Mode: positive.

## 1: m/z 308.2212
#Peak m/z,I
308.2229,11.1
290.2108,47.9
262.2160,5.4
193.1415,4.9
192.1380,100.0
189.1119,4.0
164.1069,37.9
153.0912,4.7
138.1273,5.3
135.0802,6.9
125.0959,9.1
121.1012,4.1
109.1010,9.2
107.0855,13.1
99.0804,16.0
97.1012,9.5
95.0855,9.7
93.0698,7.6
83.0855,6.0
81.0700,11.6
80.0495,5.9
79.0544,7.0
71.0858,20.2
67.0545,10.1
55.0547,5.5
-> Likely formula C18H29NO3 ([M+H]+, ion C18H30NO3+). Retention 366 s.
Annotated peaks: 55.0547 = C4H7+; 67.0545 = C5H7+; 71.0858 = C5H11+; 79.0544 = C6H7+; 80.0495 = C5H6N+; 81.0700 = C6H9+; 83.0855 = C6H11+; 93.0698 = C7H9+; 95.0855 = C7H11+; 97.1012 = C7H13+; 99.0804 = C6H11O+; 107.0855 = C8H11+; 109.1010 = C8H13+; 125.0959 = C8H13O+; 135.0802 = C9H11O+; 138.1273 = C9H16N+; 153.0912 = C9H13O2+; 164.1069 = C10H14NO+; 192.1380 = C12H18NO+; 262.2160 = C17H28NO+ (CH2O2 lost); 290.2108 = C18H28NO2+ (H2O lost); 308.2229 = C18H30NO3+ precursor

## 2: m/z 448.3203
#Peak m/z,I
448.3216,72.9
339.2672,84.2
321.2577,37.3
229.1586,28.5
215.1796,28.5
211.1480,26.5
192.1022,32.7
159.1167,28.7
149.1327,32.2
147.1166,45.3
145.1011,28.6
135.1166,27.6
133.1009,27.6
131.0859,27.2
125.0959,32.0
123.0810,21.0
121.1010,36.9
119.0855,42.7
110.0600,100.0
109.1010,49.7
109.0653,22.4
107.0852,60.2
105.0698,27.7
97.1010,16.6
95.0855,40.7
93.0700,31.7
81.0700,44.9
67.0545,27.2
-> Composition C30H42NO2+; not identified further. Retention 367 s.
Annotated peaks: 67.0545 = C5H7+; 81.0700 = C6H9+; 93.0700 = C7H9+; 95.0855 = C7H11+; 97.1010 = C7H13+; 105.0698 = C8H9+; 107.0852 = C8H11+; 109.0653 = C7H9O+; 109.1010 = C8H13+; 110.0600 = C6H8NO+; 119.0855 = C9H11+; 123.0810 = C8H11O+; 125.0959 = C8H13O+; 131.0859 = C10H11+; 133.1009 = C10H13+; 135.1166 = C10H15+; 145.1011 = C11H13+; 147.1166 = C11H15+; 149.1327 = C11H17+; 159.1167 = C12H15+; 192.1022 = C11H14NO2+; 211.1480 = C16H19+; 215.1796 = C16H23+; 229.1586 = C16H21O+; 321.2577 = C24H33+; 339.2672 = C24H35O+; 448.3216 = C30H42NO2+ precursor

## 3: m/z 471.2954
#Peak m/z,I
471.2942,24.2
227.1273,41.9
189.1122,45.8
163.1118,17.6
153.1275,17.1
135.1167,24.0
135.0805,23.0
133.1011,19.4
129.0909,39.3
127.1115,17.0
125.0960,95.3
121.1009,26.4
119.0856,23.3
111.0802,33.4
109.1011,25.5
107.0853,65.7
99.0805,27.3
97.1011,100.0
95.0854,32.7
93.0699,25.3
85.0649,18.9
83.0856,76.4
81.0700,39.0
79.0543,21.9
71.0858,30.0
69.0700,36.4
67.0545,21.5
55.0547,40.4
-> Level 4: C25H42O8 | [M+H]+. Retention 369 s.
Annotated peaks: 55.0547 = C4H7+; 67.0545 = C5H7+; 69.0700 = C5H9+; 71.0858 = C5H11+; 79.0543 = C6H7+; 81.0700 = C6H9+; 83.0856 = C6H11+; 85.0649 = C5H9O+; 93.0699 = C7H9+; 95.0854 = C7H11+; 97.1011 = C7H13+; 99.0805 = C6H11O+; 107.0853 = C8H11+; 109.1011 = C8H13+; 111.0802 = C7H11O+; 119.0856 = C9H11+; 125.0960 = C8H13O+; 127.1115 = C8H15O+; 129.0909 = C7H13O2+; 133.1011 = C10H13+; 135.0805 = C9H11O+; 135.1167 = C10H15+; 153.1275 = C10H17O+; 163.1118 = C11H15O+; 189.1122 = C9H17O4+; 227.1273 = C12H19O4+; 471.2942 = C25H43O8+ precursor

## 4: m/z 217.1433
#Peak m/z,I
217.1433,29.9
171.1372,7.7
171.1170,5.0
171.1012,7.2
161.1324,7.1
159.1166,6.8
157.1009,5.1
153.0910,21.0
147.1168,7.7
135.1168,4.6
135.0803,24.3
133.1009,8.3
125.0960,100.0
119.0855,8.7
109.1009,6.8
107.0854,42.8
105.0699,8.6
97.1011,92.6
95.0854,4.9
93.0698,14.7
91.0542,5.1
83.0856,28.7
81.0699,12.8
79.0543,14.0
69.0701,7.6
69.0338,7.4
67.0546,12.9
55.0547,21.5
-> Composition C11H21O4+; not identified further. Retention 370 s.
Annotated peaks: 55.0547 = C4H7+; 67.0546 = C5H7+; 69.0338 = C4H5O+; 69.0701 = C5H9+; 79.0543 = C6H7+; 81.0699 = C6H9+; 83.0856 = C6H11+; 91.0542 = C7H7+; 93.0698 = C7H9+; 95.0854 = C7H11+; 97.1011 = C7H13+; 105.0699 = C8H9+; 107.0854 = C8H11+; 109.1009 = C8H13+; 119.0855 = C9H11+ (C2H10O4 lost); 125.0960 = C8H13O+ (C3H8O3 lost); 133.1009 = C10H13+ (CH8O4 lost); 135.0803 = C9H11O+ (C2H10O3 lost); 135.1168 = C10H15+ (CH6O4 lost); 153.0910 = C9H13O2+ (C2H8O2 lost); 171.1012 = C9H15O3+ (C2H6O lost); 171.1372 = C10H19O2+ (CH2O2 lost); 217.1433 = C11H21O4+ precursor

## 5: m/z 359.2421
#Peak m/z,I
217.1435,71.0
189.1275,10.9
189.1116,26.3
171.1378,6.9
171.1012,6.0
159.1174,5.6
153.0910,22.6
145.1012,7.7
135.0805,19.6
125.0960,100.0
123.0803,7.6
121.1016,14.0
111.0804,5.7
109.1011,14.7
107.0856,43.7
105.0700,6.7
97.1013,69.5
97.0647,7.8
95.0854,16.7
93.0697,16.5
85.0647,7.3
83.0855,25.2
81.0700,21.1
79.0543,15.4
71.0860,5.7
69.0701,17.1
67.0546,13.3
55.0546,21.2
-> Likely formula C19H34O6 ([M+H]+, ion C19H35O6+). Retention 371 s.
Annotated peaks: 55.0546 = C4H7+; 67.0546 = C5H7+; 69.0701 = C5H9+; 71.0860 = C5H11+; 79.0543 = C6H7+; 81.0700 = C6H9+; 83.0855 = C6H11+; 85.0647 = C5H9O+; 93.0697 = C7H9+; 95.0854 = C7H11+; 97.0647 = C6H9O+; 97.1013 = C7H13+; 105.0700 = C8H9+; 107.0856 = C8H11+; 109.1011 = C8H13+; 111.0804 = C7H11O+; 123.0803 = C8H11O+; 125.0960 = C8H13O+; 135.0805 = C9H11O+; 145.1012 = C11H13+; 153.0910 = C9H13O2+; 159.1174 = C12H15+; 171.1012 = C9H15O3+; 171.1378 = C10H19O2+; 189.1116 = C9H17O4+; 189.1275 = C13H17O+; 217.1435 = C11H21O4+
Structure candidates for C19H34O6 [M+H]+, most likely first: CCOC(=O)CCCCCCCC(=O)OCCCCCCCC(=O)O (in silico), p=0.15; CCOC(=O)CCCCCCCOC(=O)CCCCCCCC(=O)O (in silico), p=0.04; not listed, p=0.81

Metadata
Organism: Homo sapiens
Instrument: Q Exactive
Study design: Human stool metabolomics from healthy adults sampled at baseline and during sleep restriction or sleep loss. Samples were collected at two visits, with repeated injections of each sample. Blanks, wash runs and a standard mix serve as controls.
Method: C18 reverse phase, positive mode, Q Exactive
Material: stool
Time: visit 2
Treatment: sleep restriction/sleep loss
Extract: ethanol-water (9:1)
Title: ONR Primary - Stool
